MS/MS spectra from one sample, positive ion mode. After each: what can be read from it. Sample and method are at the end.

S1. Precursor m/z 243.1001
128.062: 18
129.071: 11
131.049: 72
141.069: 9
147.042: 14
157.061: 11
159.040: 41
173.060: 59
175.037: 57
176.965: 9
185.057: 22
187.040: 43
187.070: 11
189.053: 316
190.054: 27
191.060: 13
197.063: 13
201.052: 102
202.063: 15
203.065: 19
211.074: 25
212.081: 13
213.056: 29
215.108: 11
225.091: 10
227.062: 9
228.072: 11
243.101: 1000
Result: Peaks explained: 211.074 C14H11O2+, 201.052 C12H9O3+, 189.053 C11H9O3+, 185.057 C12H9O2+, 175.037 C10H7O3+, 131.049 C9H7O+. Ion formula C15H15O3+; adduct and structure open. Class: Coumarins and derivatives. (p = 1.00). RT = 6.1 min

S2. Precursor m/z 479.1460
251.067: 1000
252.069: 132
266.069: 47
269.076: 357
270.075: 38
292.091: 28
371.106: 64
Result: Ion formula C28H24NaO6+; adduct and structure open. (p = 0.99). RT = 5.5 min

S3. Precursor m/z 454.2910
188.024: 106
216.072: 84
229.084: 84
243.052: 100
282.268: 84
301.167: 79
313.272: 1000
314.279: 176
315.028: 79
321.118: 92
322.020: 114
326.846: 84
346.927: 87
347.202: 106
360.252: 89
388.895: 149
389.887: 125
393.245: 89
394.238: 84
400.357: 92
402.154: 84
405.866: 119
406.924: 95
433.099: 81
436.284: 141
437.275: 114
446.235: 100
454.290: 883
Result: Fragments are those of a lysophosphatidylethanolamine. Mass fits LPE 16:0, C21H44NO7P, as [M+H]+. RT = 7.2 min

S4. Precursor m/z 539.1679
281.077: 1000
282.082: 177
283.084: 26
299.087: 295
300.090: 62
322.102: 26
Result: Ion formula C30H28NaO8+; adduct and structure open. (p = 0.99). RT = 5.8 min

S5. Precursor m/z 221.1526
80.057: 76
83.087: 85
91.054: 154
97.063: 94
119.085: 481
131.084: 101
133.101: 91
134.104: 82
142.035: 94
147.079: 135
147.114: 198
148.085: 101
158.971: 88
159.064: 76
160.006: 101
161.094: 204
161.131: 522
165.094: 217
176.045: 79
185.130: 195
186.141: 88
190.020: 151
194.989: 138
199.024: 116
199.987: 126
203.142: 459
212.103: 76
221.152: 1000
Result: Assigned ions: 161.131 C12H17+, 119.085 C9H11+. Ion formula C14H21O2+; adduct and structure open. (p = 0.98). RT = 4.9 min

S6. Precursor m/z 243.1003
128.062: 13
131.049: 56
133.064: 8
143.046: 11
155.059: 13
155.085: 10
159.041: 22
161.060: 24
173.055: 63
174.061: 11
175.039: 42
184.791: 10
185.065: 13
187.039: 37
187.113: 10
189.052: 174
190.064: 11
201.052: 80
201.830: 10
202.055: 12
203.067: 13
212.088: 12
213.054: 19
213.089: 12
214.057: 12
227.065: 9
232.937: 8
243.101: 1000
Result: Main product ions: 213.054 C13H9O3+, 201.052 C12H9O3+, 189.052 C11H9O3+, 175.039 C10H7O3+, 161.060 C10H9O2+, 131.049 C9H7O+. Ion formula C15H15O3+; adduct and structure open. (p = 1.00). RT = 6.1 min

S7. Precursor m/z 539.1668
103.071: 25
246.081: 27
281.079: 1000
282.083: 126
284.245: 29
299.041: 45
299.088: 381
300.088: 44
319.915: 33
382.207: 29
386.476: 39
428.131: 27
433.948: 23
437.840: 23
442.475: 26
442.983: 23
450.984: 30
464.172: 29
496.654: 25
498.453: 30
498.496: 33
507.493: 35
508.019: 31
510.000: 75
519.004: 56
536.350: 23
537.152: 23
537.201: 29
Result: Ion formula C30H28NaO8+; adduct and structure open. (p = 0.99). RT = 5.8 min

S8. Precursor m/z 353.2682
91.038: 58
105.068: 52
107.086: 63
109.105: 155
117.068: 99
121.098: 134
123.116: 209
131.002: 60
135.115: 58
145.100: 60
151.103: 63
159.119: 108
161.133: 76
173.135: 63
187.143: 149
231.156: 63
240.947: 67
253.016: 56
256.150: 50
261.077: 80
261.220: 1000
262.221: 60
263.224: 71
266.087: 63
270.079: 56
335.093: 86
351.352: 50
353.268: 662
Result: Peaks explained: 261.220 C18H29O+, 123.116 C9H15+, 117.068 C9H9+, 107.086 C8H11+. Ion formula C21H37O4+; adduct and structure open. (p = 0.95). RT = 6.4 min

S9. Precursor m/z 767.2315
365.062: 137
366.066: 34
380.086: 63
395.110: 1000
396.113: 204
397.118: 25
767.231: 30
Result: Ion formula C40H40NaO14+; adduct and structure open. (p = 1.00). RT = 5.7 min

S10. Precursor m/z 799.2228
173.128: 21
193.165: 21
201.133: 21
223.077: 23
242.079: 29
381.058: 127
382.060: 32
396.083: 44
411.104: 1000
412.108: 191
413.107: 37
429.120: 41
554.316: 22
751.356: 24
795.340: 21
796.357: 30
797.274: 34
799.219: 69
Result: Ion formula C40H40NaO16+; adduct and structure open. (p = 0.98). RT = 4.6 min

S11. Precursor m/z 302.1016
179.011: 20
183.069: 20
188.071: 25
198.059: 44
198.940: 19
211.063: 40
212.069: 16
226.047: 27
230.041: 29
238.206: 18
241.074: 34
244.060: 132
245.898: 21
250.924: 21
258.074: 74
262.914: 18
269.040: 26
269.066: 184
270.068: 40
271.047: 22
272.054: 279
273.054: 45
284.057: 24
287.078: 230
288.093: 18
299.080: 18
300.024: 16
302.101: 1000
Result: Assigned ions: 272.054 C14H10NO5+, 258.074 C14H12NO4+, 244.060 C13H10NO4+, 226.047 C13H8NO3+. Likely formula C16H15NO5 ([M+H]+, ion C16H16NO5+). (p = 0.94). RT = 5.0 min.
Ranked candidates for C16H15NO5 [M+H]+: Citrusinine I, COc1cc(O)c2c(=O)c3cccc(O)c3n(C)c2c1OC 0.30; 1,5-dihydroxy-2,3-dimethoxy-10-methyl-9-acridone, COc1cc2c(c(O)c1OC)c(=O)c1cccc(O)c1n2C 0.06; other 0.64

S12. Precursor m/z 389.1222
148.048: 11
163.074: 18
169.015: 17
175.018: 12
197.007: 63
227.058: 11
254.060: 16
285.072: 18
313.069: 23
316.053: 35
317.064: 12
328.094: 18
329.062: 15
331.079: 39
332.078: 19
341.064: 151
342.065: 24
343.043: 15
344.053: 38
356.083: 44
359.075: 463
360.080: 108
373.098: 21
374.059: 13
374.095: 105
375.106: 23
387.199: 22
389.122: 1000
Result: Peaks explained: 359.075 C18H15O8+, 341.064 C18H13O7+, 197.007 C8H5O6+. [M+H]+ of C20H20O8. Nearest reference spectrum 5-Demethylnobiletin, COc1ccc(-c2cc(=O)c3c(O)c(OC)c(OC)c(OC)c3o2)cc1OC; the fit is partial, so an isomer is as likely. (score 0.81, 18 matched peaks). RT = 6.0 min

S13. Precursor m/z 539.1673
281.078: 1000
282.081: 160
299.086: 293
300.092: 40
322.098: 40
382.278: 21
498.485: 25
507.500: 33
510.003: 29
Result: Ion formula C30H28NaO8+; adduct and structure open. (p = 0.99). RT = 6.1 min

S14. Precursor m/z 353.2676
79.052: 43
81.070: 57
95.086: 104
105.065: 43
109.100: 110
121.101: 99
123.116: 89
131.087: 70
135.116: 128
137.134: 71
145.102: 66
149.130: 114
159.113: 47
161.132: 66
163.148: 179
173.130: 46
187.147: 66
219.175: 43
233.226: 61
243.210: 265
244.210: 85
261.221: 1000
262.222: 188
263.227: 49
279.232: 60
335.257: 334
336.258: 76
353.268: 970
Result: Ion formula C21H37O4+; adduct and structure open. (p = 1.00). RT = 6.9 min

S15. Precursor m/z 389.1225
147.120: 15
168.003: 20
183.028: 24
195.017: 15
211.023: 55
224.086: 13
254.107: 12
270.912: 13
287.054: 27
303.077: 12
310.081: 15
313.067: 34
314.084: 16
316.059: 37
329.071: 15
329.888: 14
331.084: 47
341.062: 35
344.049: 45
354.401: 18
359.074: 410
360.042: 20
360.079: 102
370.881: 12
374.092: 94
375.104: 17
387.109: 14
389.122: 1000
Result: Main product ions: 359.074 C18H15O8+, 211.023 C9H7O6+. Likely formula C20H20O8 ([M+H]+, ion C20H21O8+). (p = 0.95). RT = 4.6 min

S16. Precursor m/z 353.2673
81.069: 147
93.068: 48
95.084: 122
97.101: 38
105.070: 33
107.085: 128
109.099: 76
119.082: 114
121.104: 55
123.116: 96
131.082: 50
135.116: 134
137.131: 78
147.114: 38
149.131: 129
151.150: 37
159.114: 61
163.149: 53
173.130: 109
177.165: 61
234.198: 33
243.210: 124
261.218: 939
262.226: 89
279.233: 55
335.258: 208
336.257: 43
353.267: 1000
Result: Fragments: 335.258 C21H35O3+, 261.218 C18H29O+, 135.116 C10H15+, 81.069 C6H9+. Ion formula C21H37O4+; adduct and structure open. (p = 1.00). RT = 6.9 min

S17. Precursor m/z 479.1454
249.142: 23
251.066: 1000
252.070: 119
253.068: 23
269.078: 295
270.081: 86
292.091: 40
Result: Ion formula C28H24NaO6+; adduct and structure open. Class: Coumarins and derivatives. (p = 0.99). RT = 5.4 min

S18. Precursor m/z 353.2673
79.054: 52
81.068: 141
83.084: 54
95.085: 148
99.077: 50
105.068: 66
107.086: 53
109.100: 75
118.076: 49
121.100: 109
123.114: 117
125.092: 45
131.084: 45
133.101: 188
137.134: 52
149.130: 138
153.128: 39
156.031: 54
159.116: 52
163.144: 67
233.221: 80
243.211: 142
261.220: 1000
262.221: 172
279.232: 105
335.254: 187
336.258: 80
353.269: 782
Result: Ion formula C21H37O4+; adduct and structure open. (p = 1.00). RT = 6.9 min

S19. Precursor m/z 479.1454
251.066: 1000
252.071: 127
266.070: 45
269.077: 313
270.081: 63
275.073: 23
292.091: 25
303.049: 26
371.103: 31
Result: Ion formula C28H24NaO6+; adduct and structure open. (p = 0.99). RT = 5.5 min

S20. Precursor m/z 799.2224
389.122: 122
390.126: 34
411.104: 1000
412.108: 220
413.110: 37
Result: Ion formula C40H40NaO16+; adduct and structure open. (p = 0.98). RT = 6.0 min

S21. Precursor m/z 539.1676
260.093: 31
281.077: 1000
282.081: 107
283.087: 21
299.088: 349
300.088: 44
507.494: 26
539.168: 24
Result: Ion formula C30H28NaO8+; adduct and structure open. (p = 0.99). RT = 5.8 min

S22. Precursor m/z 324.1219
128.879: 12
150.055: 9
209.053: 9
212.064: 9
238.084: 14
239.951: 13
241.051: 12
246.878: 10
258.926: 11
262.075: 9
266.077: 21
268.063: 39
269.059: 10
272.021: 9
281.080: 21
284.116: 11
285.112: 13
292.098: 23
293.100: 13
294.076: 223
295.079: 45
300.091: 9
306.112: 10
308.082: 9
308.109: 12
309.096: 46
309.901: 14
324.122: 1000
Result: Fragments: 294.076 C17H12NO4+, 281.080 C17H13O4+. Ion formula C19H18NO4+; adduct and structure open. (p = 1.00). RT = 6.6 min

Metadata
Sample origin: Citrus sinensis
Acquired on: maXis 4G
Preparation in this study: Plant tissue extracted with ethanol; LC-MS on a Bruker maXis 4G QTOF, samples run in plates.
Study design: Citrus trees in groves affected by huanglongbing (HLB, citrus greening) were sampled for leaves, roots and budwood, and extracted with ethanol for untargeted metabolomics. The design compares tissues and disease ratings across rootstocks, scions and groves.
Sample metadata: strain: Parson Brown; material: Roots; health: Survivor; hlb disease rating: 2.5; genotype: rootstock: Sour Orange
Project: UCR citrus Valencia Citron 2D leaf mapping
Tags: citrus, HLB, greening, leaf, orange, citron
